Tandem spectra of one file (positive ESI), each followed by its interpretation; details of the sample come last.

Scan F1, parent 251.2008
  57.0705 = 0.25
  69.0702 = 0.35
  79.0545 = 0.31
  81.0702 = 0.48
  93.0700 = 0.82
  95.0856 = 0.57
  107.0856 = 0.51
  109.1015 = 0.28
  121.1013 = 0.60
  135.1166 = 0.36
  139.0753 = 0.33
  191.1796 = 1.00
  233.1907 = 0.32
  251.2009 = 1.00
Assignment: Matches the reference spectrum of Sclareolide. Formula C16H26O2, ion [M+H]+, structure CC1(C)CCCC2(C)C1CCC1(C)OC(=O)CC12. Eluted at 406 s.
Peak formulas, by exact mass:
57.0705 C4H9+
69.0702 C5H9+
79.0545 C6H7+
81.0702 C6H9+
93.0700 C7H9+
95.0856 C7H11+
107.0856 C8H11+
109.1015 C8H13+
121.1013 C9H13+
135.1166 C10H15+
139.0753 C8H11O2+
191.1796 C14H23+ (loss of C2H4O2)
233.1907 C16H25O+ (loss of H2O)
251.2009 precursor

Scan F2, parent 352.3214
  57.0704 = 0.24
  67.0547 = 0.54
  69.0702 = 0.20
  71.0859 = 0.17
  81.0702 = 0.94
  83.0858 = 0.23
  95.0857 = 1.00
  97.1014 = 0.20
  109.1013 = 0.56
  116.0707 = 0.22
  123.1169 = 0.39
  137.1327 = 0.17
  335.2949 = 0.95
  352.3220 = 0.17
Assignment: Composition C22H42NO2+; not identified further. Class: Fatty Acyls. Eluted at 448 s.
Peak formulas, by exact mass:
57.0704 C4H9+
67.0547 C5H7+
69.0702 C5H9+
71.0859 C5H11+
81.0702 C6H9+
83.0858 C6H11+
95.0857 C7H11+
97.1014 C7H13+
109.1013 C8H13+
123.1169 C9H15+
137.1327 C10H17+
335.2949 C22H39O2+ (loss of NH3)
352.3220 precursor

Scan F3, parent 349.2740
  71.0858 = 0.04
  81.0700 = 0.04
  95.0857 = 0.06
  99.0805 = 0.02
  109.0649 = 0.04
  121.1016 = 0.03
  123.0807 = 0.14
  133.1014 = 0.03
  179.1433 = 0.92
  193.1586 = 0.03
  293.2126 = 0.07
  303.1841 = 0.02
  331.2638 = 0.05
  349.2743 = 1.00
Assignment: Composition C22H37O3+; not identified further. Eluted at 416 s.
Peak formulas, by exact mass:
81.0700 C6H9+
95.0857 C7H11+
123.0807 C8H11O+
179.1433 C12H19O+
331.2638 C22H35O2+ (loss of H2O)
349.2743 precursor

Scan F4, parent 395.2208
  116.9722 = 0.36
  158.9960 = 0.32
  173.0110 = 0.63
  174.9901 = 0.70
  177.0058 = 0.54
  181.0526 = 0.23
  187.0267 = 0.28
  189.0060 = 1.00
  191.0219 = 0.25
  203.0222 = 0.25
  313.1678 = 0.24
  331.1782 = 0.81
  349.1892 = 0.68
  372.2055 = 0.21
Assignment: Unknown. Eluted at 490 s.

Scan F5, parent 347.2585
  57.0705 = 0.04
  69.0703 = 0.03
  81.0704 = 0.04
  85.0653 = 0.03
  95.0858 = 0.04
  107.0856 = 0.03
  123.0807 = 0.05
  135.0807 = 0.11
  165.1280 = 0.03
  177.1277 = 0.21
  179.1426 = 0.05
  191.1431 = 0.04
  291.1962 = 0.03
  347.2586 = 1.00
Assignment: Composition C22H35O3+; not identified further. Eluted at 392 s.
Ranked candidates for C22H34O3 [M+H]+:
CCCC=Cc1oc(C=CCCCCCCCCC(=O)O)c(C)c1C (in silico): 0.10
none of these: 0.90
Peak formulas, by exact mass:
57.0705 C4H9+
69.0703 C5H9+
81.0704 C6H9+
85.0653 C5H9O+
95.0858 C7H11+
107.0856 C8H11+
123.0807 C8H11O+
135.0807 C9H11O+
165.1280 C11H17O+
177.1277 C12H17O+
179.1426 C12H19O+
191.1431 C13H19O+
291.1962 C18H27O3+ (loss of C4H8)
347.2586 precursor

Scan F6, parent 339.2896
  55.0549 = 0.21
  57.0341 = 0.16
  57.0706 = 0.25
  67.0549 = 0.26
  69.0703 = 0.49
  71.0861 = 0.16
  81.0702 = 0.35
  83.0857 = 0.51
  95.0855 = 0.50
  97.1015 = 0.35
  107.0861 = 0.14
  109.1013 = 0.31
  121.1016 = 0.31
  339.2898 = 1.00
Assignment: Composition C21H39O3+; not identified further. Class: Glycerolipids. Eluted at 466 s.
Peak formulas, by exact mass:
55.0549 C4H7+
57.0341 C3H5O+
57.0706 C4H9+
67.0549 C5H7+
69.0703 C5H9+
71.0861 C5H11+
81.0702 C6H9+
83.0857 C6H11+
95.0855 C7H11+
97.1015 C7H13+
107.0861 C8H11+
109.1013 C8H13+
121.1016 C9H13+
339.2898 precursor

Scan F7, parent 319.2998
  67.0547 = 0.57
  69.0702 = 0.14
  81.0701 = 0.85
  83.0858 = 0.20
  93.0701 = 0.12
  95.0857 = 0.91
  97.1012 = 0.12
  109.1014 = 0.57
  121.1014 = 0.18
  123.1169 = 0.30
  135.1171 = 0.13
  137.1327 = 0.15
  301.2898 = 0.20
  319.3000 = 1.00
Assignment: Composition C22H39O+; not identified further. Class: Fatty Acyls. Eluted at 436 s.
Peak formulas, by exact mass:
67.0547 C5H7+
69.0702 C5H9+
81.0701 C6H9+
83.0858 C6H11+
93.0701 C7H9+
95.0857 C7H11+
97.1012 C7H13+
109.1014 C8H13+
121.1014 C9H13+
123.1169 C9H15+
135.1171 C10H15+
137.1327 C10H17+
301.2898 C22H37+ (loss of H2O)
319.3000 precursor

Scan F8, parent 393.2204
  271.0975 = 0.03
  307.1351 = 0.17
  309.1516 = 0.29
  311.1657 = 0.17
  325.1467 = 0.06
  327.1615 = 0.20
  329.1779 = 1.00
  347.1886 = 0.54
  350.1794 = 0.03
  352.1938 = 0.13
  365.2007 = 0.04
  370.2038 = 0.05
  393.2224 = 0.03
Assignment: Unassigned. Eluted at 491 s.

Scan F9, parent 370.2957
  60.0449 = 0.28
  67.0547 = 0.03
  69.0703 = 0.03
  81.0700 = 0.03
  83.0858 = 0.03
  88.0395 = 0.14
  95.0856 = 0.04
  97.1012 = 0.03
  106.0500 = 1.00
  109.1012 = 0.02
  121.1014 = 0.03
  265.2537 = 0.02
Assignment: Composition C21H40NO4+; not identified further. Class: Carboxylic acids and derivatives. Eluted at 427 s.
Peak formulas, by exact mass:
60.0449 C2H6NO+
88.0395 C3H6NO2+
106.0500 C3H8NO3+

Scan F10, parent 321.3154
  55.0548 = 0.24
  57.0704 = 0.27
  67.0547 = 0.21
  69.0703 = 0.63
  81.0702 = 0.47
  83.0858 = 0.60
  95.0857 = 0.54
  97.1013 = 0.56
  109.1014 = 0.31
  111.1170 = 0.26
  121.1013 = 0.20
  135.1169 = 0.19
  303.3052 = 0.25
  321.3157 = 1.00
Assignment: Composition C22H41O+; not identified further. Class: Fatty Acyls. Eluted at 541 s.
Peak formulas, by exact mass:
55.0548 C4H7+
57.0704 C4H9+
67.0547 C5H7+
69.0703 C5H9+
81.0702 C6H9+
83.0858 C6H11+
95.0857 C7H11+
97.1013 C7H13+
109.1014 C8H13+
111.1170 C8H15+
121.1013 C9H13+
135.1169 C10H15+
303.3052 C22H39+ (loss of H2O)
321.3157 precursor

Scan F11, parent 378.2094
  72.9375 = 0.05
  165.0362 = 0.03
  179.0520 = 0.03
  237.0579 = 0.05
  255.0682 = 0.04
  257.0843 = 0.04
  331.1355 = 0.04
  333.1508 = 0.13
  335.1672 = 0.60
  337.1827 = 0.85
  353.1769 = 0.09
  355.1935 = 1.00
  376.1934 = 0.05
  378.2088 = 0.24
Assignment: No confident match or formula. Eluted at 496 s.

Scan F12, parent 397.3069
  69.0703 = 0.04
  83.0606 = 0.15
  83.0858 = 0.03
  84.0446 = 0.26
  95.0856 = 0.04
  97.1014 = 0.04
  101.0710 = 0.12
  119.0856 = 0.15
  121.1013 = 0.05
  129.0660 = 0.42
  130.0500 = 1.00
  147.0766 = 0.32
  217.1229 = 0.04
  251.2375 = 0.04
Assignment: Likely formula C22H40N2O4 ([M+H]+, ion C22H41N2O4+). Class: Carboxylic acids and derivatives. Eluted at 391 s.
Peak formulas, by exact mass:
69.0703 C5H9+
83.0606 C4H7N2+
84.0446 C4H6NO+
101.0710 C4H9N2O+
119.0856 C9H11+
121.1013 C9H13+
129.0660 C5H9N2O2+
130.0500 C5H8NO3+
147.0766 C5H11N2O3+
251.2375 C17H31O+

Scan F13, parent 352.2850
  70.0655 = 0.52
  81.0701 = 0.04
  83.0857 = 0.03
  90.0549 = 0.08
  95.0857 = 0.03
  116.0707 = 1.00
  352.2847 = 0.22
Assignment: Likely formula C21H37NO3 ([M+H]+, ion C21H38NO3+). Class: Carboxylic acids and derivatives. Eluted at 437 s.
Peak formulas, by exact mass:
70.0655 C4H8N+
90.0549 C3H8NO2+
116.0707 C5H10NO2+
352.2847 precursor

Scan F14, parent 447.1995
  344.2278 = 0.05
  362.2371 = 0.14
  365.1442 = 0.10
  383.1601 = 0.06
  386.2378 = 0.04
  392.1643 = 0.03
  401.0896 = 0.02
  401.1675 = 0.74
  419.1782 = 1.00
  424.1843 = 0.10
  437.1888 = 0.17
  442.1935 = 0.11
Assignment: Not annotated. Eluted at 390 s.

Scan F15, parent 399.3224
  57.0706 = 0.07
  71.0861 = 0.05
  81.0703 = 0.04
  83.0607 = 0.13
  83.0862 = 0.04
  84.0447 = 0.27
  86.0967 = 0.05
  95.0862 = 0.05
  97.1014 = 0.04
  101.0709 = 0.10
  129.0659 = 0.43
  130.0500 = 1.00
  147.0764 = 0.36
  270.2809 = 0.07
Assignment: Likely formula C22H42N2O4 ([M+H]+, ion C22H43N2O4+). Class: Carboxylic acids and derivatives. Eluted at 415 s.
Ranked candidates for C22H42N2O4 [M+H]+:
5-amino-2-(heptadecanoylamino)-5-oxopentanoic acid, CCCCCCCCCCCCCCCCC(=O)NC(CCC(N)=O)C(=O)O (in silico): 0.12
none of these: 0.88
Peak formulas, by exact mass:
57.0706 C4H9+
71.0861 C5H11+
81.0703 C6H9+
83.0607 C4H7N2+
84.0447 C4H6NO+
86.0967 C5H12N+
95.0862 C7H11+
97.1014 C7H13+
101.0709 C4H9N2O+
129.0659 C5H9N2O2+
130.0500 C5H8NO3+
147.0764 C5H11N2O3+

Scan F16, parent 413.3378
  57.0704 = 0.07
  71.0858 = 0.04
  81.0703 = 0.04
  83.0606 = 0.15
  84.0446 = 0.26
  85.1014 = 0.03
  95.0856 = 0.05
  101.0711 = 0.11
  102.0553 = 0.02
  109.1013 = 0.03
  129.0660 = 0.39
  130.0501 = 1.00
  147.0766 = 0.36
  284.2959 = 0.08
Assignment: [M+H]+ of C23H44N2O4; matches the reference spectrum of CCCCCCCCCCCCCCCCCC(=O)NC(CCC(N)=O)C(=O)O. Chain isomers are possible. Eluted at 439 s.
Peak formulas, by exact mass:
57.0704 C4H9+
71.0858 C5H11+
81.0703 C6H9+
83.0606 C4H7N2+
84.0446 C4H6NO+
85.1014 C6H13+
95.0856 C7H11+
101.0711 C4H9N2O+
102.0553 C4H8NO2+
109.1013 C8H13+
129.0660 C5H9N2O2+
130.0501 C5H8NO3+
147.0766 C5H11N2O3+
284.2959 C18H38NO+

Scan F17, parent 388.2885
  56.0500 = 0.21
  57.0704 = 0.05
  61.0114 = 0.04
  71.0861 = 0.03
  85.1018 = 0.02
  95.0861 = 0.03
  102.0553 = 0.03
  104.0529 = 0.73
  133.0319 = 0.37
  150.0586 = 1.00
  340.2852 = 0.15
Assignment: Met-C16:0, C21H41NO3S, [M+H]+, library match (level 2). SMILES CCCCCCCCCCCCCCCC(=O)NC(CCSC)C(=O)O Branching and double-bond position are not determined by this spectrum. Eluted at 467 s.
Peak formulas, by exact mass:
56.0500 C3H6N+
57.0704 C4H9+
61.0114 C2H5S+
71.0861 C5H11+
85.1018 C6H13+
95.0861 C7H11+
102.0553 C4H8NO2+
104.0529 C4H10NS+
133.0319 C5H9O2S+
150.0586 C5H12NO2S+
340.2852 C20H38NO3+ (loss of CH4S)

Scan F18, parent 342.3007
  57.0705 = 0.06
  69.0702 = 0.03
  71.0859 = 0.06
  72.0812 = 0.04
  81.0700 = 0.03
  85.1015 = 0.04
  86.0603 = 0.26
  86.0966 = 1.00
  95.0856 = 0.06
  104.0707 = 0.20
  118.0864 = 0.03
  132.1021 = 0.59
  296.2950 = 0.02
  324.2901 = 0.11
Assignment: [M+H]+ of Leu-C14:0 (C20H39NO3); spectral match. CCCCCCCCCCCCCC(=O)NC(CC(C)C)C(=O)O Chain isomers are possible. Eluted at 446 s.
Peak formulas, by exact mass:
57.0705 C4H9+
69.0702 C5H9+
71.0859 C5H11+
81.0700 C6H9+
85.1015 C6H13+
86.0603 C4H8NO+
86.0966 C5H12N+
95.0856 C7H11+
104.0707 C4H10NO2+
132.1021 C6H14NO2+
296.2950 C19H38NO+ (loss of CH2O2)

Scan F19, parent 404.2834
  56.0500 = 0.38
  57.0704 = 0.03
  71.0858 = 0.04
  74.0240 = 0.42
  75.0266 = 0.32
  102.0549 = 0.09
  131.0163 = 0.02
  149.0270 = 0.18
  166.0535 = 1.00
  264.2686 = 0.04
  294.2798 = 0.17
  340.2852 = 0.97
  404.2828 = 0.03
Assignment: Likely formula C21H41NO4S ([M+H]+, ion C21H42NO4S+). Eluted at 402 s.
Ranked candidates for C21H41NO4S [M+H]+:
2-(hexadecanoylamino)-4-methylsulfinylbutanoic acid, CCCCCCCCCCCCCCCC(=O)NC(CCS(C)=O)C(=O)O (in silico): 0.16
none of these: 0.84
Peak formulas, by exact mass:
56.0500 C3H6N+
74.0240 C2H4NO2+
75.0266 C3H7S+
102.0549 C4H8NO2+
149.0270 C5H9O3S+
166.0535 C5H12NO3S+
264.2686 C18H34N+
294.2798 C19H36NO+
340.2852 C20H38NO3+ (loss of CH4OS)
404.2828 precursor

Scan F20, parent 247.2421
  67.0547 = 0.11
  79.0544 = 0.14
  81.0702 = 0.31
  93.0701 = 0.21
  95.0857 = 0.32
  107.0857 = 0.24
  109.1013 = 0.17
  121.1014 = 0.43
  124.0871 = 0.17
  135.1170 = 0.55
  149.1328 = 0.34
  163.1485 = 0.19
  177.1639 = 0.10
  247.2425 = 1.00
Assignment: Composition C18H31+; not identified further. Eluted at 464 s.
Peak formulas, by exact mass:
67.0547 C5H7+
79.0544 C6H7+
81.0702 C6H9+
93.0701 C7H9+
95.0857 C7H11+
107.0857 C8H11+
109.1013 C8H13+
121.1014 C9H13+
135.1170 C10H15+
149.1328 C11H17+ (loss of C7H14)
163.1485 C12H19+ (loss of C6H12)
177.1639 C13H21+ (loss of C5H10)
247.2425 precursor

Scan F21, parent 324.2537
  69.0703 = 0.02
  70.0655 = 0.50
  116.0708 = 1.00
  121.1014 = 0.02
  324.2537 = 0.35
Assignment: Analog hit: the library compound | CCCCCCCCCCCC(=O)N1CCCC1C(=O)O | [M+H]+ | delta +26.0157 | +C2H2. That gives C19H33NO3 ([M+H]+). Suggests C2H2 more (two carbons and a double bond). Eluted at 397 s.
Peak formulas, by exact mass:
70.0655 C4H8N+
116.0708 C5H10NO2+
121.1014 C9H13+
324.2537 precursor

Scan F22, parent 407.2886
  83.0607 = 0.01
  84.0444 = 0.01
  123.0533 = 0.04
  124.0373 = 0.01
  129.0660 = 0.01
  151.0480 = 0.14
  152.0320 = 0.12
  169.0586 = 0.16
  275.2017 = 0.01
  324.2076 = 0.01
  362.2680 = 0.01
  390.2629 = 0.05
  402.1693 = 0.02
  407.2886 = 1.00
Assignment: [M+Na]+ of C21H40N2O4. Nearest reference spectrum Gln-C16:0, CCCCCCCCCCCCCCCC(=O)NC(CCC(N)=O)C(=O)O; the fit is partial, so an isomer is as likely. Chain, branch and double-bond positions are not determined. Eluted at 398 s.
Peak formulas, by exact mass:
84.0444 C4H6NO+
123.0533 C4H8N2NaO+
124.0373 C4H7NNaO2+
151.0480 C5H8N2NaO2+
152.0320 C5H7NNaO3+
169.0586 C5H10N2NaO3+
407.2886 precursor

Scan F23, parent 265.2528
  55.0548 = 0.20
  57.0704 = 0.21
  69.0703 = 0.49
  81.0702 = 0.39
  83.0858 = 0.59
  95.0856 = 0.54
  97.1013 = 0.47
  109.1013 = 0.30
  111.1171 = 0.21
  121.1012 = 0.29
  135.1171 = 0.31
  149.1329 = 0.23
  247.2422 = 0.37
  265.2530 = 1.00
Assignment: Composition C18H33O+; not identified further. Class: Fatty Acyls. Eluted at 463 s.
Peak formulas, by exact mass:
55.0548 C4H7+
57.0704 C4H9+
69.0703 C5H9+
81.0702 C6H9+
83.0858 C6H11+
95.0856 C7H11+
97.1013 C7H13+
109.1013 C8H13+
111.1171 C8H15+
121.1012 C9H13+
135.1171 C10H15+
149.1329 C11H17+
247.2422 C18H31+ (loss of H2O)
265.2530 precursor

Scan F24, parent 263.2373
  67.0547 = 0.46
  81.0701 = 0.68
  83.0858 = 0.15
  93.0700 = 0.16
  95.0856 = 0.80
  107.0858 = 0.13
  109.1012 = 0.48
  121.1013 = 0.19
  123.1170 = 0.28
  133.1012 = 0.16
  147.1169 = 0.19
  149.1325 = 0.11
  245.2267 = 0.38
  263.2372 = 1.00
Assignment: Composition C18H31O+; not identified further. Eluted at 434 s.
Peak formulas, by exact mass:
67.0547 C5H7+
81.0701 C6H9+
83.0858 C6H11+
93.0700 C7H9+
95.0856 C7H11+
107.0858 C8H11+
109.1012 C8H13+
121.1013 C9H13+
123.1170 C9H15+
133.1012 C10H13+
147.1169 C11H15+
149.1325 C11H17+
245.2267 C18H29+ (loss of H2O)
263.2372 precursor

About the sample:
Source given for the study: Bacteria
MS platform: Q Exactive
Strain: JB182
Treatment: iron added
Study: Cheese culture extracts 20190516
